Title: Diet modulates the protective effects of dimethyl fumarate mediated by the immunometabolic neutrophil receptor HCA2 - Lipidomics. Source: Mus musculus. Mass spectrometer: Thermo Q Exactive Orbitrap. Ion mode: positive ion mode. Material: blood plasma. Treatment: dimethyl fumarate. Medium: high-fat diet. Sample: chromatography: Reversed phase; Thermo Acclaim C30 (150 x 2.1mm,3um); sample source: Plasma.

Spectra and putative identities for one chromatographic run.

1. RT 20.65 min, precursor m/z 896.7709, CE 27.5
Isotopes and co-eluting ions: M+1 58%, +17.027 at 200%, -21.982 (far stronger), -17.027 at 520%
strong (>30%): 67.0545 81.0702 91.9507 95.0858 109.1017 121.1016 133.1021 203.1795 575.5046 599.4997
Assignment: Likely formula C57H98O6 ([M+NH4]+, ion C57H102NO6+).
Peak formulas, by exact mass: 67.0545 C5H7+; 81.0702 C6H9+; 95.0858 C7H11+; 109.1017 C8H13+; 121.1016 C9H13+; 133.1021 C10H13+; 203.1795 C15H23+; 575.5046 C37H67O4+

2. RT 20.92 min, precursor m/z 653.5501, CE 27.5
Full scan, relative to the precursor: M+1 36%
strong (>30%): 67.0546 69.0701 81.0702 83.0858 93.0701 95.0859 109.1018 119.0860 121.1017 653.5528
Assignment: The ion is C43H73O4+. Class: Glycerolipids.
Peak formulas, by exact mass: 67.0546 C5H7+; 69.0701 C5H9+; 81.0702 C6H9+; 83.0858 C6H11+; 93.0701 C7H9+; 95.0859 C7H11+; 109.1018 C8H13+; 119.0860 C9H11+; 121.1017 C9H13+; 653.5528 C43H73O4+ precursor

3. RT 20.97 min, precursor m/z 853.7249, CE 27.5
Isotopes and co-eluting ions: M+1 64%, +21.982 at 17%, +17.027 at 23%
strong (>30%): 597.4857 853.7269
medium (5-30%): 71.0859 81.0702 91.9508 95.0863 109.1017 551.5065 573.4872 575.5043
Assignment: Best ion formula, uncertain: C53H98NaO6+.
Peak formulas, by exact mass: 71.0859 C5H11+; 81.0702 C6H9+; 95.0863 C7H11+; 109.1017 C8H13+; 597.4857 C37H66NaO4+; 853.7269 C53H98NaO6+ precursor

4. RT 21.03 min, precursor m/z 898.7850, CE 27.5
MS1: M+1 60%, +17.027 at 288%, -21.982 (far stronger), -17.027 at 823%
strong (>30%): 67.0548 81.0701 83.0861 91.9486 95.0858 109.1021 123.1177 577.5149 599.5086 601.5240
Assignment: Likely formula C57H100O6 ([M+NH4]+, ion C57H104NO6+). Class: Glycerolipids.
Peak formulas, by exact mass: 67.0548 C5H7+; 81.0701 C6H9+; 83.0861 C6H11+; 95.0858 C7H11+; 109.1021 C8H13+; 123.1177 C9H15+; 599.5086 C39H67O4+; 601.5240 C39H69O4+

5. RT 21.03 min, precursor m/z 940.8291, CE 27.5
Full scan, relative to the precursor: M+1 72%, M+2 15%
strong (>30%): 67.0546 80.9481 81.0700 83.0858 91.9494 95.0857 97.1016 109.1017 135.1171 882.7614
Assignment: The ion is C60H110NO6+.
Peak formulas, by exact mass: 67.0546 C5H7+; 81.0700 C6H9+; 83.0858 C6H11+; 95.0857 C7H11+; 97.1016 C7H13+; 109.1017 C8H13+; 135.1171 C10H15+; 882.7614 C56H100NO6+ (loss of C4H10)

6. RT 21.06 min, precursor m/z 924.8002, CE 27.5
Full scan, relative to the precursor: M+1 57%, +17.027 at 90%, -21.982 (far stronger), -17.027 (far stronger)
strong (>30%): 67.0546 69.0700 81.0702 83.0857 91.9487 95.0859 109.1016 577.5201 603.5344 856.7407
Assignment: The ion is C59H106NO6+.
Peak formulas, by exact mass: 67.0546 C5H7+; 69.0700 C5H9+; 81.0702 C6H9+; 83.0857 C6H11+; 95.0859 C7H11+; 109.1016 C8H13+; 577.5201 C37H69O4+; 603.5344 C39H71O4+; 856.7407 C54H98NO6+ (loss of C5H8)

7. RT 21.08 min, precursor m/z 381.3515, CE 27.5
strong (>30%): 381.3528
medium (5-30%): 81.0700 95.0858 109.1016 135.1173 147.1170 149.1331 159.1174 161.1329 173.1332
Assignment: The ion is C28H45+.
Ranked candidates: 24-Methylenecholesterol, C=C(CCC(C)C1CCC2C3CC=C4CC(O)CCC4(C)C3CCC12C)C(C)C as [M+H-H2O]+: 0.07; CC(CC1=CCCCC1)C1CCC2C3CC=C4CCCCC4(C)C3CCC12C as [M+H]+: 0.04; CC(C=CC(C)C(C)C)=C1CCC2C3CC=C4CCCCC4(C)C3CCC12C as [M+H]+: 0.03; CCC(C)(O)CCCC(C)C1CCC2C3CC=C4CC(O)CCC4(C)C3CCC12C as [M+H-2H2O]+: 0.03; other: 0.83
Peak formulas, by exact mass: 81.0700 C6H9+; 95.0858 C7H11+; 109.1016 C8H13+; 135.1173 C10H15+; 147.1170 C11H15+; 149.1331 C11H17+; 159.1174 C12H15+; 161.1329 C12H17+; 173.1332 C13H17+; 381.3528 C28H45+ precursor

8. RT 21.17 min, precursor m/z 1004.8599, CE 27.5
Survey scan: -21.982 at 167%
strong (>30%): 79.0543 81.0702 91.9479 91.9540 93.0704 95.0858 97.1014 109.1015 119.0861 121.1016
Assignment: The ion is C65H114NO6+.
Peak formulas, by exact mass: 79.0543 C6H7+; 81.0702 C6H9+; 93.0704 C7H9+; 95.0858 C7H11+; 97.1014 C7H13+; 109.1015 C8H13+; 119.0861 C9H11+; 121.1016 C9H13+

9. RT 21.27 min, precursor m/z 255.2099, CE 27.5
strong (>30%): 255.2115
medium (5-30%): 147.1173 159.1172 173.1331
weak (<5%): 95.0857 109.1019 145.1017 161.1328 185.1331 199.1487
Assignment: The ion is C19H27+.
Ranked candidates for C19H30O2 [M+H-2H2O]+: CC12C=CCC1C1C(O)CC3CC(O)CCC3(C)C1CC2: 0.10; other: 0.90
Peak formulas, by exact mass: 95.0857 C7H11+; 109.1019 C8H13+; 145.1017 C11H13+; 147.1173 C11H15+; 159.1172 C12H15+ (loss of C7H12); 161.1328 C12H17+ (loss of C7H10); 173.1331 C13H17+ (loss of C6H10); 185.1331 C14H17+ (loss of C5H10); 199.1487 C15H19+ (loss of C4H8); 255.2115 C19H27+ precursor

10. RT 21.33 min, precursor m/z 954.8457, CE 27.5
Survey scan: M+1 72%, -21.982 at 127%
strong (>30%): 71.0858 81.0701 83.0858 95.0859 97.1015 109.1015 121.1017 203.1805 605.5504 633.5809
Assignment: Likely formula C61H108O6 ([M+NH4]+, ion C61H112NO6+).
Peak formulas, by exact mass: 71.0858 C5H11+; 81.0701 C6H9+; 83.0858 C6H11+; 95.0859 C7H11+; 97.1015 C7H13+; 109.1015 C8H13+; 121.1017 C9H13+; 203.1805 C15H23+; 605.5504 C39H73O4+; 633.5809 C41H77O4+

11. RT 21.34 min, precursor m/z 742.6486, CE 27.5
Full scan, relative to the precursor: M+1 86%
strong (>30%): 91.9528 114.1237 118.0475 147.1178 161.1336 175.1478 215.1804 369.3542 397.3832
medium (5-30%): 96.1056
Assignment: Level 3: CE 24:6 | C51H80O2 | [M+NH4]+.
Peak formulas, by exact mass: 147.1178 C11H15+; 161.1336 C12H17+; 175.1478 C13H19+; 215.1804 C16H23+; 369.3542 C27H45+; 397.3832 C29H49+

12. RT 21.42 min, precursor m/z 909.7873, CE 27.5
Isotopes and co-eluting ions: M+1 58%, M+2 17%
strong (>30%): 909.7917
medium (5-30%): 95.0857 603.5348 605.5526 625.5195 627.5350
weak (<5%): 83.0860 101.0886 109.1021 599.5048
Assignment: Best ion formula, uncertain: C57H106NaO6+.
Peak formulas, by exact mass: 83.0860 C6H11+; 95.0857 C7H11+; 109.1021 C8H13+; 625.5195 C39H70NaO4+; 909.7917 C57H106NaO6+ precursor

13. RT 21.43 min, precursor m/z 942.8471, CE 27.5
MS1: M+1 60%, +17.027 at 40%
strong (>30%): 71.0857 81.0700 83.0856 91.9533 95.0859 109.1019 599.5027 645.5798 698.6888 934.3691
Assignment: The ion is C60H112NO6+. Class: Glycerolipids.
Peak formulas, by exact mass: 71.0857 C5H11+; 81.0700 C6H9+; 83.0856 C6H11+; 95.0859 C7H11+; 109.1019 C8H13+; 599.5027 C39H67O4+; 645.5798 C42H77O4+; 698.6888 C47H88NO2+

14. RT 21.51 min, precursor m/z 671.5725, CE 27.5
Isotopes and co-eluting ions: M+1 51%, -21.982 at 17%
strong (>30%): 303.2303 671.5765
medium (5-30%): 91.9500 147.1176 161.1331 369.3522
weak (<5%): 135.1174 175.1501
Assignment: Tentative: CE 18:2 (C45H76O2, [M+Na]+).
Peak formulas, by exact mass: 161.1331 C12H17+; 303.2303 C18H32NaO2+; 671.5765 C45H76NaO2+ precursor

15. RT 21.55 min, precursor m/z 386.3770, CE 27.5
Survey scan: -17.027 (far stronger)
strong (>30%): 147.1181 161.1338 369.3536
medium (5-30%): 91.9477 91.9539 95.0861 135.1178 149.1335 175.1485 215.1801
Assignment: The ion is C27H48N+.
Peak formulas, by exact mass: 95.0861 C7H11+; 135.1178 C10H15+; 147.1181 C11H15+; 149.1335 C11H17+; 161.1338 C12H17+; 175.1485 C13H19+; 215.1801 C16H23+; 369.3536 C27H45+ (loss of NH3)

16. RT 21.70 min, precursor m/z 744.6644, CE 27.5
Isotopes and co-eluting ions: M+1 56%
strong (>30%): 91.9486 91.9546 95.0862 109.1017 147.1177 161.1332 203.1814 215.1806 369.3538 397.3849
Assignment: The ion is C51H86NO2+.
Peak formulas, by exact mass: 95.0862 C7H11+; 109.1017 C8H13+; 147.1177 C11H15+; 161.1332 C12H17+; 203.1814 C15H23+; 215.1806 C16H23+; 369.3538 C27H45+; 397.3849 C29H49+

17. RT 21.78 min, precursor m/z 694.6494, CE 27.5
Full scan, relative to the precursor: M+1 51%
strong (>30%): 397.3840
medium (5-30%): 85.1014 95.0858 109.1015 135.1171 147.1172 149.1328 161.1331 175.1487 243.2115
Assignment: Likely formula C47H80O2 ([M+NH4]+, ion C47H84NO2+).
Ranked candidates for C47H80O2 [M+NH4]+: CCCCCCCCC=CCC=CCCCCC(=O)OC1CCC2(C)C(=CCC3C2CCC2(C)C(C(C)CCC(CC)C(C)C)CCC32)C1 (in silico): 0.09; CCCCCCCCCC=CC=CCCCCCC(=O)OC1CCC2(C)C(=CCC3C2CCC2(C)C(C(C)CCC(C)C(C)C)CCC32)C1: 0.04; other: 0.87
Peak formulas, by exact mass: 85.1014 C6H13+; 95.0858 C7H11+; 109.1015 C8H13+; 135.1171 C10H15+; 147.1172 C11H15+; 149.1328 C11H17+; 161.1331 C12H17+; 175.1487 C13H19+; 243.2115 C18H27+; 397.3840 C29H49+

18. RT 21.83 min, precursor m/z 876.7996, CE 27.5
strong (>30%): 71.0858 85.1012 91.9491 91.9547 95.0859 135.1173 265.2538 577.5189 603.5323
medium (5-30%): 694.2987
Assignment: Best ion formula, uncertain: C55H106NO6+.
Peak formulas, by exact mass: 71.0858 C5H11+; 85.1012 C6H13+; 95.0859 C7H11+; 135.1173 C10H15+; 265.2538 C18H33O+; 577.5189 C37H69O4+; 603.5323 C39H71O4+

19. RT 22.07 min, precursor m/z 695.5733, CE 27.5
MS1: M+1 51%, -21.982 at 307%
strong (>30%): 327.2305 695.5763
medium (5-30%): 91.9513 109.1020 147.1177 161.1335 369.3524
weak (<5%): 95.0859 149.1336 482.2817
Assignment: [M+Na]+ of CE 20:4, C47H76O2.
Peak formulas, by exact mass: 95.0859 C7H11+; 109.1020 C8H13+; 147.1177 C11H15+; 149.1336 C11H17+; 161.1335 C12H17+; 695.5763 C47H76NaO2+ precursor
